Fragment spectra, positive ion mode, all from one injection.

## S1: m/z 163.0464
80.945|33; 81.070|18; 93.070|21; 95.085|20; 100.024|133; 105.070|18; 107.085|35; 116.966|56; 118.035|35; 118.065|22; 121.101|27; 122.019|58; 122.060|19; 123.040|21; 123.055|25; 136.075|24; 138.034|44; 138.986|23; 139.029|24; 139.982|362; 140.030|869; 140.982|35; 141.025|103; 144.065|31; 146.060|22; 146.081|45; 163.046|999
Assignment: No annotation. tR 4.6 min.

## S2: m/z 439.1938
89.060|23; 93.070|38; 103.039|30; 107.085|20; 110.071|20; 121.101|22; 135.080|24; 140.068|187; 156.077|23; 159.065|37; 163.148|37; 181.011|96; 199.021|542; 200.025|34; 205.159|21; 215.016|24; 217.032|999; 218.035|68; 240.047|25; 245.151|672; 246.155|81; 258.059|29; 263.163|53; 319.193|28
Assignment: Main product ions: 245.151 C14H22NaO2+, 217.032 C6H10NaO7+, 199.021 C6H8NaO6+, 181.011 C6H6NaO5+. Ion C20H32NaO9+, likely [M+Na]+ of C20H32O9; structure open. Estimated probability 0.96. tR 4.6 min.

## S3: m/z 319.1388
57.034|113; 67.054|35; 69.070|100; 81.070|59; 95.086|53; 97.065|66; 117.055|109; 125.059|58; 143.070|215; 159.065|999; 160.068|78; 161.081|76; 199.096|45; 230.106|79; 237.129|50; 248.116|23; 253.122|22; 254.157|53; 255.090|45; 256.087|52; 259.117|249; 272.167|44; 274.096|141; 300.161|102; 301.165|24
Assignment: Assigned ions: 259.117 C12H19O6+, 159.065 C7H11O4+, 143.070 C7H11O3+. Ion C14H23O8+, likely [M+H]+ of C14H22O8; structure open. Estimated probability 0.97. tR 4.5 min.
Ranked candidates for C14H22O8 [M+H]+: CC(=O)OCC(COC(C)=O)OC(=O)CCCCCC(=O)O (in silico): 8%; CC(=O)OCC(COC(=O)CCCCCC(=O)O)OC(C)=O (in silico): 6%; not listed: 86%

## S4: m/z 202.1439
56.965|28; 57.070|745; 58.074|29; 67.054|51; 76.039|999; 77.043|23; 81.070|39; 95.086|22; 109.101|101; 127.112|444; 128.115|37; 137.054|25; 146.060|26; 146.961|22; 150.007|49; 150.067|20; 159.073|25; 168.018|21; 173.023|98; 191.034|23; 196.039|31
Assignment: Neutral losses: C2H5NO2 (glycine) to 127.112. Putatively Capryloylglycine (C10H19NO3, [M+H]+): CCCCCCCC(O)=NCC(=O)O. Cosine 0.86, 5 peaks. tR 4.6 min.

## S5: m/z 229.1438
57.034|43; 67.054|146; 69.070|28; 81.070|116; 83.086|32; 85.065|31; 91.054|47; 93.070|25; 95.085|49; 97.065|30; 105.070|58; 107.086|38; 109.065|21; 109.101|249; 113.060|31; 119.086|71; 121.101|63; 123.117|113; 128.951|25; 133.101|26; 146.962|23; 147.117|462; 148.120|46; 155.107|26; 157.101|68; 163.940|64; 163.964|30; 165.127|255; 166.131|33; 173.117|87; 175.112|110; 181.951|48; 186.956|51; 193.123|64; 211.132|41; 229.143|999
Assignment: Main product ions: 165.127 C11H17O+, 147.117 C11H15+, 123.117 C9H15+, 109.101 C8H13+, 81.070 C6H9+, 67.054 C5H7+. C12H20O4, [M+H]+: FA 12:2;O2 or an isomer (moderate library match). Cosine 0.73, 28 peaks. tR 4.7 min.

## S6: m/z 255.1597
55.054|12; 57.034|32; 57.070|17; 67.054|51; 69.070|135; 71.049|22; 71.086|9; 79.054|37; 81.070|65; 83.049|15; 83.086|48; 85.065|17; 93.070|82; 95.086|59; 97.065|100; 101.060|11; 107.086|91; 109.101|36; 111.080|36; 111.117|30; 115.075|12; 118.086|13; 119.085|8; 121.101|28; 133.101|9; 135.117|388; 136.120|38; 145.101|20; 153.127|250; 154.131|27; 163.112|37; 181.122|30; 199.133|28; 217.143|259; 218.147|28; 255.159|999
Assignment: Assigned ions: 217.143 C11H21O4+, 153.127 C10H17O+, 135.117 C10H15+. The ion is C14H23O4+. Estimated probability 0.97. tR 4.4 min.

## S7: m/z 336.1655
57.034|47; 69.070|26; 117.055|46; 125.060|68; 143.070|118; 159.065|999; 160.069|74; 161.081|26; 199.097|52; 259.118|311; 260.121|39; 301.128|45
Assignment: Peaks explained: 259.118 C12H19O6+, 159.065 C7H11O4+. Ion C14H26NO8+, likely [M+NH4]+ of C14H22O8; structure open. Estimated probability 1.00. tR 4.5 min.
Ranked candidates for C14H22O8 [M+NH4]+: CC(=O)OCC(COC(C)=O)OC(=O)CCC(C)CC(=O)O: 9%; CC(=O)OCC(COC(C)=O)OC(=O)CCCCCC(=O)O (in silico): 8%; CC(=O)OCC(COC(=O)CCCCCC(=O)O)OC(C)=O (in silico): 5%; not listed: 78%

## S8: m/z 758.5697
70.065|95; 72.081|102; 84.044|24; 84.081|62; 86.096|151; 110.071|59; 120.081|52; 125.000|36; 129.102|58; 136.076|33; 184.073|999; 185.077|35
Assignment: Fragments: 184.073 C5H15NO4P+, 86.096 C5H12N+. PC 34:2, C42H80NO8P, [M+H]+; phosphatidylcholine by its class-specific fragments. tR 4.7 min.

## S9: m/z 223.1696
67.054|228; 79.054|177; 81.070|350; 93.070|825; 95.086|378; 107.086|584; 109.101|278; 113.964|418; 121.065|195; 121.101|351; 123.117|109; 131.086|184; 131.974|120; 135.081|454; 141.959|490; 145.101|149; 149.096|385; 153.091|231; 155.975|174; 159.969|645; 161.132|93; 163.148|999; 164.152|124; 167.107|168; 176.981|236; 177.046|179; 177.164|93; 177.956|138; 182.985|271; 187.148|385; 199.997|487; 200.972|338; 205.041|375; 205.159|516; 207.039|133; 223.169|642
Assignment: Main product ions: 163.148 C12H19+, 93.070 C7H9+. The ion is C14H23O2+. Estimated probability 0.97. tR 4.6 min.

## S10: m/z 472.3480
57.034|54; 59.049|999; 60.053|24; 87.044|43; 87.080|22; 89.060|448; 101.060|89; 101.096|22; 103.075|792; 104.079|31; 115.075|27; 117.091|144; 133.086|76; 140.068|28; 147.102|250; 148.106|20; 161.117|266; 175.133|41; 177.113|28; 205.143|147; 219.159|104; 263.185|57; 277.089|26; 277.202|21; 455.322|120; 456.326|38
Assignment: Fragment formulas: 161.117 C8H17O3+, 103.075 C5H11O2+, 89.060 C4H9O2+, 59.049 C3H7O+. Ion C22H50NO9+, likely [M+NH4]+ of C22H46O9; structure open. Likely class: Organooxygen compounds. Estimated probability 0.92. tR 4.6 min.

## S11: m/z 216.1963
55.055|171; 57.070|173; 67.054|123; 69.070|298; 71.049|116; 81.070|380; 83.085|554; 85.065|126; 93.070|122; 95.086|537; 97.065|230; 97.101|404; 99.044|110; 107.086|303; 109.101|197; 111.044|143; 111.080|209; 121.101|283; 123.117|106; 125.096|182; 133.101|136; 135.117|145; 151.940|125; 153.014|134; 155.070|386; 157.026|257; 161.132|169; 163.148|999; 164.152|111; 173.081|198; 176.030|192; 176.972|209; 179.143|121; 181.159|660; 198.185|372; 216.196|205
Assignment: Main product ions: 181.159 C12H21O+, 163.148 C12H19+, 95.086 C7H11+, 83.085 C6H11+. The ion is C12H26NO2+. Estimated probability 1.00. tR 4.6 min.

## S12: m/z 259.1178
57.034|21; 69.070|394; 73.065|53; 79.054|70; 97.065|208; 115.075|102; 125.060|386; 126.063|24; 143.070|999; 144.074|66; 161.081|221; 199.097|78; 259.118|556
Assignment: Fragment formulas: 161.081 C7H13O4+, 143.070 C7H11O3+, 125.060 C7H9O2+, 115.075 C6H11O2+, 97.065 C6H9O+, 69.070 C5H9+. The ion is C12H19O6+. Estimated probability 0.92. Possibly an in-source product of S7. tR 4.5 min.

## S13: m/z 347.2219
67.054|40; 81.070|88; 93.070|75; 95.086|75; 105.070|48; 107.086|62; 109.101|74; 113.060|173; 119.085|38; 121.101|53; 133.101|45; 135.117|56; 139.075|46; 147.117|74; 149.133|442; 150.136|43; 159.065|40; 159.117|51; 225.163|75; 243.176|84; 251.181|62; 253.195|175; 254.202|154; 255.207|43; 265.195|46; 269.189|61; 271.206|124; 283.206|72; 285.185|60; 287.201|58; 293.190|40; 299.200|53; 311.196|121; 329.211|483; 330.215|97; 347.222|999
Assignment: Main product ions: 329.211 C21H29O3+, 149.133 C11H17+. The ion is C21H31O4+. Estimated probability 0.99. tR 4.6 min.

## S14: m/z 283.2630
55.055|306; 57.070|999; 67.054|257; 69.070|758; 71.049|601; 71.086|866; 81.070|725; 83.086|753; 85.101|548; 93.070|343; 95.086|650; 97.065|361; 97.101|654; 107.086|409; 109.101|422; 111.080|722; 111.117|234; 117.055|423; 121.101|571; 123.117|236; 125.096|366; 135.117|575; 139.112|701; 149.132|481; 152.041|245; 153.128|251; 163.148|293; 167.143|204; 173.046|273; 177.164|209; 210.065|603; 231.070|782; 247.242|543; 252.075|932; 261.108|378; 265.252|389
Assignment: Main product ions: 71.086 C5H11+, 69.070 C5H9+, 57.070 C4H9+. The ion is C18H35O2+. Estimated probability 1.00. tR 4.6 min.

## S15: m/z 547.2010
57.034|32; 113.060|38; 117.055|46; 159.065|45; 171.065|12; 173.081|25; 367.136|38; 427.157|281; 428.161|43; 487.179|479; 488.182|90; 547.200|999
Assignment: Main product ions: 487.179 C20H32NaO12+, 427.157 C18H28NaO10+. Ion C22H36NaO14+, likely [M+Na]+ of C22H36O14; structure open. Estimated probability 0.98. tR 4.6 min.

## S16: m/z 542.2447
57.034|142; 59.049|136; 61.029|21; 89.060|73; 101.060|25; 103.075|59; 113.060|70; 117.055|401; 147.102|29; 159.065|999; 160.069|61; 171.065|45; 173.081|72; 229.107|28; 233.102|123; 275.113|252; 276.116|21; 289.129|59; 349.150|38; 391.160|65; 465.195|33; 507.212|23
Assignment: Fragment formulas: 275.113 C12H19O7+, 159.065 C7H11O4+, 117.055 C5H9O3+, 57.034 C3H5O+. Ion C22H40NO14+, likely [M+NH4]+ of C22H36O14; structure open. Estimated probability 0.95. tR 4.6 min.

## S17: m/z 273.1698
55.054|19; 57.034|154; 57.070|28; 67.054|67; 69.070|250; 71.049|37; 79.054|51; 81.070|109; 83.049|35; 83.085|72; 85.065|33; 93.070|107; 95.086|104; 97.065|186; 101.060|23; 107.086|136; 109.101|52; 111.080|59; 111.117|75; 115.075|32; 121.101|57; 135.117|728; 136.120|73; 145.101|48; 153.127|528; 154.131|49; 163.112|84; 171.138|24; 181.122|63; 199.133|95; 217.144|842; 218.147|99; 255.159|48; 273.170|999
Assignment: Fragment formulas: 217.144 C11H21O4+, 135.117 C10H15+. Ion C14H25O5+, likely [M+H]+ of C14H24O5; structure open. Estimated probability 0.87. tR 4.4 min.

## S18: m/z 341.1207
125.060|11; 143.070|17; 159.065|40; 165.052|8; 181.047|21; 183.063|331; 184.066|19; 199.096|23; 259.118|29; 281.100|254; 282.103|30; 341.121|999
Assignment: Peaks explained: 281.100 C12H18NaO6+, 183.063 C7H12NaO4+. Ion C14H22NaO8+, likely [M+Na]+ of C14H22O8; structure open. Estimated probability 0.99. tR 4.5 min.
Ranked candidates for C14H22O8 [M+Na]+: CC(=O)OCC(COC(=O)CCCCCC(=O)O)OC(C)=O (in silico): 10%; CC(=O)OCC(COC(C)=O)OC(=O)CCC(C)CC(=O)O: 7%; CC(=O)OCC(COC(C)=O)OC(=O)CCCCCC(=O)O (in silico): 5%; not listed: 78%

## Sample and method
Source: Baboon
Mass spectrometer: Q Exactive
Study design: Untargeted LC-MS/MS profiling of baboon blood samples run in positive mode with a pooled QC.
Preparation in this study: Polar C18 column, positive polarity, Q Exactive Plus, data-dependent MS2.
Material: blood
Method: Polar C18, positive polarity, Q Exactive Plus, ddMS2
Project: UTEP Baboon Blood Polar-C18 Positive-Polarity QExactivePlus ddMS2
Repository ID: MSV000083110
